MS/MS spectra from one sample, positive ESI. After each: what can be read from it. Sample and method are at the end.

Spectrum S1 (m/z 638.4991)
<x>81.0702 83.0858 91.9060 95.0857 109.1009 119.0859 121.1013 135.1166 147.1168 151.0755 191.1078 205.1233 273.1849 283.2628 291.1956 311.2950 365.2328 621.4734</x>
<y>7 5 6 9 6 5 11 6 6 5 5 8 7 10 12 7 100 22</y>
<label>"C6H9+" "C6H11+" "" "C7H11+" "C8H13+" "C9H11+" "C9H13+" "C10H15+" "C11H15+" "C9H11O2+" "" "C13H17O2+" "C18H25O2+" "C18H35O2+" "C18H27O3+" "C20H39O2+" "C21H33O5+" "C37H65O7+"</label>
Call: Ion C37H68NO7+, likely [M+NH4]+ of C37H64O7; structure open. Retention time: 10.9 min.

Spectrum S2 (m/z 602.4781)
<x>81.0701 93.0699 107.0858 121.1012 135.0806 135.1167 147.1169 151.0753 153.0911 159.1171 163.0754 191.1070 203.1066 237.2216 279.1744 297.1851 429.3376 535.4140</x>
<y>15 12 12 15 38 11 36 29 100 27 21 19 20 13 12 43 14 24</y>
<label>"C6H9+" "C7H9+" "C8H11+" "C9H13+" "C9H11O+" "C10H15+" "C11H15+" "C9H11O2+" "C9H13O2+" "C12H15+" "C10H11O2+" "C12H15O2+" "C13H15O2+" "C16H29O+" "C20H23O+" "C20H25O2+" "C28H45O3+" "C36H55O3+"</label>
Call: Ion C37H64NO5+, likely [M+NH4]+ of C37H60O5; structure open. Retention time: 10.8 min.

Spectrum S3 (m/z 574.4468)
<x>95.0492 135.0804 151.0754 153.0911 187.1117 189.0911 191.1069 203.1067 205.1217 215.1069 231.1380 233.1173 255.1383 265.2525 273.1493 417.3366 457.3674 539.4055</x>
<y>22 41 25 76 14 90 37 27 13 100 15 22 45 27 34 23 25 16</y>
<label>"C6H7O+" "C9H11O+" "C9H11O2+" "C9H13O2+" "C13H15O+" "C12H13O2+" "C12H15O2+" "C13H15O2+" "C13H17O2+" "C14H15O2+" "C15H19O2+" "C14H17O3+" "C17H19O2+" "C18H33O+" "C17H21O3+" "C27H45O3+" "C30H49O3+" ""</label>
Call: Formula C35H56O5 ([M+NH4]+), rings plus double bonds: 8. No structure assigned. Retention time: 10.7 min.

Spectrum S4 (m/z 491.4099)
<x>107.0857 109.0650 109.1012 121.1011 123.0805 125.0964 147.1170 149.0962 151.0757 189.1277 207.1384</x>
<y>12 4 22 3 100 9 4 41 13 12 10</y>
<label>"C8H11+" "" "C8H13+" "" "C8H11O+" "C8H13O+" "" "C10H13O+" "C9H11O2+" "C13H17O+" "C13H19O2+"</label>
Call: Tentative composition C31H55O4+. Retention time: 11.0 min.

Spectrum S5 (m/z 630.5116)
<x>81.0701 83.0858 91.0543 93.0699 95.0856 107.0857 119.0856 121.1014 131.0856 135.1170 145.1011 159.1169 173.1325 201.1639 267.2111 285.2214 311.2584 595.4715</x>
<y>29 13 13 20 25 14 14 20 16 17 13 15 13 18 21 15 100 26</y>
<label>"C6H9+" "C6H11+" "C7H7+" "C7H9+" "C7H11+" "C8H11+" "C9H11+" "C9H13+" "C10H11+" "C10H15+" "C11H13+" "C12H15+" "C13H17+" "C15H21+" "C20H27+" "C20H29O+" "C19H35O3+" "C39H63O4+"</label>
Call: DG 16:1_20:5, C39H64O5, [M+NH4]+; diacylglycerol by its class-specific fragments. Retention time: 10.8 min.

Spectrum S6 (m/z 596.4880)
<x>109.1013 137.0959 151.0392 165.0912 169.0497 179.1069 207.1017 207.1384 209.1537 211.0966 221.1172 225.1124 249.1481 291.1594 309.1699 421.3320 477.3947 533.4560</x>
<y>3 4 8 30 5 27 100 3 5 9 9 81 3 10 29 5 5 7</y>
<label>"" "" "C8H7O3+" "C10H13O2+" "C8H9O4+" "C11H15O2+" "C12H15O3+" "" "C13H21O2+" "C11H15O4+" "C13H17O3+" "C12H17O4+" "" "C17H23O4+" "C17H25O5+" "C26H45O4+" "C30H53O4+" "C34H61O4+"</label>
Call: Ion C35H66NO6+, likely [M+NH4]+ of C35H62O6; structure open. Retention time: 10.8 min.

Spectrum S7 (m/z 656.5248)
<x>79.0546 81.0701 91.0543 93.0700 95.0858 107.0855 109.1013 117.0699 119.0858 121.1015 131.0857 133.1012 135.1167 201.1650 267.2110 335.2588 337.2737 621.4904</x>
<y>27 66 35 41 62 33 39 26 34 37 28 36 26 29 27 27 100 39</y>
<label>"C6H7+" "C6H9+" "C7H7+" "C7H9+" "C7H11+" "C8H11+" "C8H13+" "C9H9+" "C9H11+" "C9H13+" "C10H11+" "C10H13+" "C10H15+" "C15H21+" "C20H27+" "C21H35O3+" "C21H37O3+" "C41H65O4+"</label>
Call: Head-group and chain ions give diacylglycerol: DG 18:2_20:5, C41H66O5, [M+NH4]+. Retention time: 10.9 min.

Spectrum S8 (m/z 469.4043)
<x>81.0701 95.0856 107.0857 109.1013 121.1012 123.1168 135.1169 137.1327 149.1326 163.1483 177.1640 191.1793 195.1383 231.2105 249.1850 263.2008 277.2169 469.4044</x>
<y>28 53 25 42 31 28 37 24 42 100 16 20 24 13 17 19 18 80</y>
<label>"C6H9+" "C7H11+" "C8H11+" "C8H13+" "C9H13+" "C9H15+" "C10H15+" "C10H17+" "C11H17+" "C12H19+" "C13H21+" "C14H23+" "C12H19O2+" "C17H27+" "C16H25O2+" "C17H27O2+" "C18H29O2+" "C32H53O2+ (precursor)"</label>
Call: Ion C32H53O2+, likely [M+H]+ of C32H52O2; structure open. Retention time: 10.8 min.

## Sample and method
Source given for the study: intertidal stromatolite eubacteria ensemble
Mass spectrometer: Q Exactive
Preparation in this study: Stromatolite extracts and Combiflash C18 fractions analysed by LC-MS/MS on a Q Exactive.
Setting: intertidal pool
Study: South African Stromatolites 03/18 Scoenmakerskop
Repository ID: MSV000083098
